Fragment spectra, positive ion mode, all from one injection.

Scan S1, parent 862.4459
pic 84.0444 intensité 13 [C4H6NO+], pic 86.0601 intensité 6 [C4H8NO+], pic 98.0600 intensité 8 [C5H8NO+], pic 101.0709 intensité 16 [C4H9N2O+], pic 115.0866 intensité 35 [C5H11N2O+], pic 120.0807 intensité 91 [C8H10N+],
pic 128.0819 intensité 7 [C5H10N3O+], pic 129.0658 intensité 15 [C5H9N2O2+], pic 146.0925 intensité 9 [C5H12N3O2+], pic 169.1334 intensité 55 [C9H17N2O+], pic 171.0764 intensité 5 [C7H11N2O3+], pic 174.1277 intensité 6 [C12H16N+],
pic 197.1283 intensité 69 [C10H17N2O2+], pic 198.1237 intensité 22 [C9H16N3O2+], pic 199.1075 intensité 9 [C9H15N2O3+], pic 217.1336 intensité 84 [C13H17N2O+], pic 226.1185 intensité 100 [C10H16N3O3+], pic 227.1017 intensité 16 [C10H15N2O4+],
pic 240.0979 intensité 14, pic 241.0818 intensité 12, pic 245.1283 intensité 74 [C14H17N2O2+], pic 257.1243 intensité 24, pic 258.1081 intensité 20 [C10H16N3O5+], pic 267.1488 intensité 7 [C17H19N2O+],
pic 271.1806 intensité 8 [C17H23N2O+], pic 275.1354 intensité 9, pic 298.1908 intensité 6 [C18H24N3O+], pic 326.1860 intensité 17 [C19H24N3O2+], pic 344.1966 intensité 27 [C19H26N3O3+], pic 355.1608 intensité 36,
pic 372.1876 intensité 97, pic 392.1971 intensité 28, pic 463.2713 intensité 19, pic 491.2670 intensité 15, pic 519.2562 intensité 11, pic 862.4448 intensité 43 [C43H60N9O10+ (precursor)]
C43H60N9O10+; most likely C43H59N9O10 as [M+H]+. No structure assigned. (p = 0.94). RT = 152 s.
Possible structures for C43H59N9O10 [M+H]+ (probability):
- 0.21 CC(C)C(N)C(=O)N1CCCC1C(=O)NC(Cc1ccccc1)C(=O)NC(Cc1ccccc1)C(=O)N1CCCC1C(=O)NC(CCC(N)=O)C(=O)NC(CCC(N)=O)C(=O)O (in silico)
- 0.79 not listed

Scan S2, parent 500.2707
pic 84.0444 intensité 11 [C4H6NO+], pic 84.0809 intensité 5 [C5H10N+], pic 86.0600 intensité 9 [C4H8NO+], pic 86.0965 intensité 100 [C5H12N+], pic 99.0552 intensité 10 [C4H7N2O+], pic 117.0658 intensité 95 [C4H9N2O2+],
pic 120.0808 intensité 8 [C8H10N+], pic 127.0504 intensité 8 [C5H7N2O2+], pic 129.0656 intensité 5 [C5H9N2O2+], pic 129.1021 intensité 8 [C6H13N2O+], pic 132.1018 intensité 46 [C6H14NO2+], pic 141.0658 intensité 5 [C6H9N2O2+],
pic 145.0607 intensité 48 [C5H9N2O3+], pic 155.1179 intensité 10 [C8H15N2O+], pic 157.1334 intensité 7 [C8H17N2O+], pic 171.0766 intensité 6 [C7H11N2O3+], pic 173.1285 intensité 10 [C8H17N2O2+], pic 185.1284 intensité 10 [C9H17N2O2+],
pic 197.1281 intensité 61 [C10H17N2O2+], pic 201.1226 intensité 13 [C9H17N2O3+], pic 212.1388 intensité 10 [C10H18N3O2+], pic 219.1340 intensité 25 [C9H19N2O4+], pic 225.1234 intensité 48 [C11H17N2O3+], pic 240.1343 intensité 7 [C11H18N3O3+],
pic 254.1488 intensité 8 [C12H20N3O3+], pic 256.1652 intensité 9 [C12H22N3O3+], pic 258.1445 intensité 28 [C11H20N3O4+], pic 276.1555 intensité 12 [C11H22N3O5+], pic 282.1433 intensité 4 [C13H20N3O4+], pic 302.1701 intensité 7 [C13H24N3O5+],
pic 323.1720 intensité 4, pic 341.1824 intensité 23 [C15H25N4O5+], pic 351.1667 intensité 39 [C16H23N4O5+], pic 369.1766 intensité 42 [C16H25N4O6+], pic 436.2555 intensité 15 [C21H34N5O5+ loss of CH2O2 + H2O], pic 482.2624 intensité 12 [C22H36N5O7+ loss of H2O]
C22H38N5O8+; most likely C22H37N5O8 as [M+H]+. No structure assigned. (p = 0.99). RT = 153 s

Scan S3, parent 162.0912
pic 103.0541 intensité 11 [C8H7+ loss of C2H5NO], pic 105.0698 intensité 5 [C8H9+ loss of C2H3NO], pic 131.0490 intensité 100 [C9H7O+ loss of CH5N], pic 162.0912 intensité 67 [C10H12NO+ (precursor)]
Composition C10H12NO+; not identified further. (p = 1.00). RT = 154 s

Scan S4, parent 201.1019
pic 86.0965 intensité 2, pic 91.0541 intensité 3 [C7H7+], pic 95.0603 intensité 7 [C5H7N2+], pic 123.0552 intensité 38 [C6H7N2O+ loss of C6H6], pic 141.0658 intensité 5, pic 171.1018 intensité 1,
pic 172.1082 intensité 2, pic 173.1066 intensité 2 [C11H13N2+ loss of CO], pic 184.0758 intensité 1, pic 201.1021 intensité 100 [C12H13N2O+ (precursor)]
C12H13N2O+; most likely C12H12N2O as [M+H]+. No structure assigned. (p = 0.97). RT = 154 s.
Possible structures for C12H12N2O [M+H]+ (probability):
- 0.19 3-benzyl-5-methyl-1H-pyrazin-2-one, Cc1c[nH]c(=O)c(Cc2ccccc2)n1
- 0.04 Cc1cnc(Cc2ccccc2)c(=O)[nH]1 (in silico)
- 0.77 not listed

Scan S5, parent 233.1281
pic 86.0963 intensité 1, pic 111.0551 intensité 1, pic 113.0708 intensité 26 [C5H9N2O+], pic 114.0548 intensité 1 [C5H8NO2+], pic 120.0806 intensité 3 [C8H10N+], pic 131.0489 intensité 1,
pic 138.0914 intensité 1, pic 172.1116 intensité 1 [C12H14N+ loss of CH3NO2], pic 215.1178 intensité 17 [C13H15N2O+ loss of H2O], pic 233.1282 intensité 100 [C13H17N2O2+ (precursor)]
C13H17N2O2+; most likely C13H16N2O2 as [M+H]+. No structure assigned. (p = 0.72). RT = 156 s

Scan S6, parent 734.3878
pic 84.0445 intensité 6 [C4H6NO+], pic 86.0599 intensité 4 [C4H8NO+], pic 86.0965 intensité 31 [C5H12N+], pic 104.0523 intensité 4, pic 115.0868 intensité 4 [C5H11N2O+], pic 120.0808 intensité 66 [C8H10N+],
pic 127.0862 intensité 3, pic 129.0656 intensité 5 [C5H9N2O2+], pic 129.1022 intensité 12 [C6H13N2O+], pic 130.0501 intensité 4, pic 136.0760 intensité 4 [C8H10NO+], pic 143.1178 intensité 4,
pic 147.0764 intensité 30 [C5H11N2O3+], pic 155.0815 intensité 5 [C7H11N2O2+], pic 169.1337 intensité 35 [C9H17N2O+], pic 171.0764 intensité 12 [C7H11N2O3+], pic 183.1485 intensité 3, pic 197.1283 intensité 44 [C10H17N2O2+],
pic 199.1070 intensité 5 [C9H15N2O3+], pic 211.1448 intensité 3, pic 217.1335 intensité 58 [C13H17N2O+], pic 226.1188 intensité 4, pic 227.1017 intensité 14 [C10H15N2O4+], pic 242.1482 intensité 4,
pic 244.1288 intensité 100 [C10H18N3O4+], pic 245.1283 intensité 65 [C14H17N2O2+], pic 267.1475 intensité 4, pic 326.1856 intensité 15 [C19H24N3O2+], pic 344.1965 intensité 19 [C19H26N3O3+], pic 391.1959 intensité 13,
pic 392.1961 intensité 22 [C23H26N3O3+], pic 454.4836 intensité 3, pic 463.2712 intensité 22, pic 491.2662 intensité 27, pic 636.8587 intensité 4, pic 734.3931 intensité 38 [C38H52N7O8+ (precursor)]
C38H52N7O8+; most likely C38H51N7O8 as [M+H]+. No structure assigned. Likely class: Carboxylic acids and derivatives. (p = 0.94). RT = 158 s.
Possible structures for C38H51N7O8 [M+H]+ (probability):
- 0.21 CC(C)C(N)C(=O)N1CCCC1C(=O)NC(Cc1ccccc1)C(=O)NC(Cc1ccccc1)C(=O)N1CCCC1C(=O)NC(CCC(N)=O)C(=O)O (in silico)
- 0.79 not listed

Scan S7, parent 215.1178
pic 86.0964 intensité 4, pic 91.0541 intensité 46 [C7H7+], pic 187.1227 intensité 3 [C12H15N2+ loss of CO], pic 215.1179 intensité 100 [C13H15N2O+ (precursor)]
Composition C13H15N2O+; not identified further. (p = 0.97). RT = 159 s

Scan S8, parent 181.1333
pic 79.0545 intensité 1 [C6H7+], pic 81.0700 intensité 2 [C6H9+], pic 83.0493 intensité 2 [C5H7O+ loss of C5H10N2], pic 83.0604 intensité 2 [C4H7N2+ loss of C6H10O], pic 84.0444 intensité 2 [C4H6NO+ loss of C6H11N], pic 91.0544 intensité 1 [C7H7+ loss of C3H10N2O],
pic 93.0699 intensité 3 [C7H9+ loss of C3H8N2O], pic 95.0490 intensité 1 [C6H7O+ loss of C4H10N2], pic 95.0855 intensité 2 [C7H11+ loss of C3H6N2O], pic 97.0649 intensité 2 [C6H9O+ loss of C4H8N2], pic 97.0759 intensité 2 [C5H9N2+ loss of C5H8O], pic 105.0698 intensité 2 [C8H9+ loss of C2H8N2O],
pic 107.0854 intensité 4 [C8H11+ loss of C2H6N2O], pic 109.0648 intensité 2 [C7H9O+ loss of C3H8N2], pic 109.0762 intensité 1 [C6H9N2+ loss of C4H8O], pic 111.0555 intensité 2 [C5H7N2O+ loss of C5H10], pic 111.0918 intensité 1 [C6H11N2+ loss of C4H6O], pic 111.9684 intensité 2,
pic 119.0858 intensité 2 [C9H11+ loss of CH6N2O], pic 121.1012 intensité 15 [C9H13+ loss of CH4N2O], pic 122.0965 intensité 3 [C8H12N+ loss of C2H5NO], pic 123.0803 intensité 14 [C8H11O+ loss of C2H6N2], pic 125.0709 intensité 3 [C6H9N2O+ loss of C4H8], pic 135.1165 intensité 4,
pic 136.0756 intensité 2 [C8H10NO+ loss of C2H7N], pic 136.1122 intensité 5 [C9H14N+ loss of CH3NO], pic 138.0790 intensité 2 [C7H10N2O+•], pic 139.0863 intensité 9 [C7H11N2O+ loss of C3H6], pic 145.1013 intensité 3, pic 152.0948 intensité 2 [C8H12N2O+•],
pic 153.1022 intensité 2 [C8H13N2O+ loss of C2H4], pic 153.1382 intensité 3 [C9H17N2+ loss of CO], pic 157.9739 intensité 1, pic 163.1115 intensité 8, pic 164.1065 intensité 3 [C10H14NO+ loss of NH3], pic 181.1337 intensité 100 [C10H17N2O+ (precursor)]
Composition C10H17N2O+; not identified further. (p = 0.99). RT = 160 s

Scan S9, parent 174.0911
pic 91.0541 intensité 78 [C7H7+ loss of C4H5NO], pic 96.0443 intensité 10 [C5H6NO+ loss of C6H6], pic 129.0697 intensité 5 [C10H9+ loss of CH3NO], pic 131.0854 intensité 4 [C10H11+ loss of HNCO], pic 146.0962 intensité 6 [C10H12N+ loss of CO], pic 157.0648 intensité 3 [C11H9O+ loss of NH3],
pic 174.0911 intensité 100 [C11H12NO+ (precursor)]
C11H12NO+; most likely C11H11NO as [M+H]+. No structure assigned. (p = 0.93). RT = 160 s

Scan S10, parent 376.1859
pic 86.0964 intensité 19 [C5H12N+], pic 115.0867 intensité 5 [C5H11N2O+], pic 116.0705 intensité 20 [C5H10NO2+], pic 120.0807 intensité 100 [C8H10N+], pic 141.1020 intensité 33 [C7H13N2O+], pic 166.0861 intensité 32 [C9H12NO2+],
pic 169.0969 intensité 6 [C8H13N2O2+], pic 211.1076 intensité 43 [C10H15N2O3+], pic 233.1650 intensité 12 [C14H21N2O+], pic 376.1852 intensité 6 [C19H26N3O5+ (precursor)]
C19H26N3O5+; most likely C19H25N3O5 as [M+H]+. No structure assigned. Likely class: Carboxylic acids and derivatives. (p = 0.96). RT = 161 s.
Possible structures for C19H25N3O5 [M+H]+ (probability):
- 0.22 CC(C)CC1NC(=O)C(CC(=O)NC(Cc2ccccc2)C(=O)O)NC1=O (in silico)
- 0.78 not listed

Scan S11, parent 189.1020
pic 80.0494 intensité 1 [C5H6N+], pic 86.0963 intensité 1, pic 91.0542 intensité 5 [C7H7+ loss of C4H6N2O], pic 94.0652 intensité 2 [C6H8N+ loss of C5H5NO], pic 108.0440 intensité 1, pic 110.0599 intensité 1 [C6H8NO+ loss of C5H5N],
pic 122.0600 intensité 8 [C7H8NO+ loss of C4H5N], pic 129.0697 intensité 1 [C10H9+ loss of CH4N2O], pic 132.0805 intensité 1 [C9H10N+ loss of C2H3NO], pic 133.0755 intensité 1 [C8H9N2+ loss of C3H4O], pic 144.0806 intensité 8 [C10H10N+ loss of CH3NO], pic 146.0839 intensité 1,
pic 146.0963 intensité 1 [C10H12N+ loss of HNCO], pic 147.0915 intensité 7 [C9H11N2+ loss of C2H2O], pic 160.0759 intensité 1 [C10H10NO+ loss of CH3N], pic 160.0993 intensité 1, pic 161.0710 intensité 2 [C9H9N2O+ loss of C2H4], pic 161.1071 intensité 6 [C10H13N2+ loss of CO],
pic 162.0912 intensité 1 [C10H12NO+ loss of HCN], pic 171.0916 intensité 1 [C11H11N2+ loss of H2O], pic 172.0756 intensité 18 [C11H10NO+ loss of NH3], pic 174.0789 intensité 1, pic 189.1021 intensité 100 [C11H13N2O+ (precursor)]
Composition C11H13N2O+; not identified further. (p = 0.99). RT = 162 s

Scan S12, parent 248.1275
pic 82.0288 intensité 57 [C4H4NO+], pic 84.0445 intensité 4 [C4H6NO+], pic 105.0700 intensité 2, pic 122.0597 intensité 14 [C7H8NO+], pic 125.0596 intensité 31 [C7H9O2+], pic 146.0600 intensité 5 [C9H8NO+],
pic 151.0755 intensité 6 [C9H11O2+ loss of C5H7NO], pic 160.1122 intensité 4 [C11H14N+ loss of C3H4O3], pic 161.0594 intensité 21 [C10H9O2+ loss of C4H9NO], pic 165.0909 intensité 3 [C10H13O2+ loss of C4H5NO], pic 166.0988 intensité 23 [C10H14O2+•], pic 167.1066 intensité 10 [C10H15O2+ loss of C4H3NO],
pic 178.0861 intensité 13 [C10H12NO2+ loss of C4H6O], pic 179.0814 intensité 5, pic 185.0965 intensité 5 [C13H13O+ loss of CH5NO2], pic 188.1067 intensité 18 [C12H14NO+ loss of C2H4O2], pic 189.0546 intensité 19 [C11H9O3+ loss of C3H9N], pic 189.0904 intensité 3 [C12H13O2+ loss of C2H5NO],
pic 202.1225 intensité 12 [C13H16NO+ loss of CH2O2], pic 203.1052 intensité 27, pic 206.0809 intensité 18 [C11H12NO3+ loss of C3H6], pic 220.1322 intensité 15 [C13H18NO2+ loss of CO], pic 230.1171 intensité 10 [C14H16NO2+ loss of H2O], pic 230.1542 intensité 2,
pic 231.1002 intensité 20 [C14H15O3+ loss of NH3], pic 248.1272 intensité 100 [C14H18NO3+ (precursor)]
C14H18NO3+; most likely C14H17NO3 as [M+H]+. No structure assigned. (p = 0.93). RT = 162 s

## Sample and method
Sample origin: Homo sapiens
MS platform: Q Exactive
Material: tooth powder
Method: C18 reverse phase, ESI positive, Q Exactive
Extract: methanol-water (1:1)
Clinical group: no disease reported
Project: phase2 1000 teeth
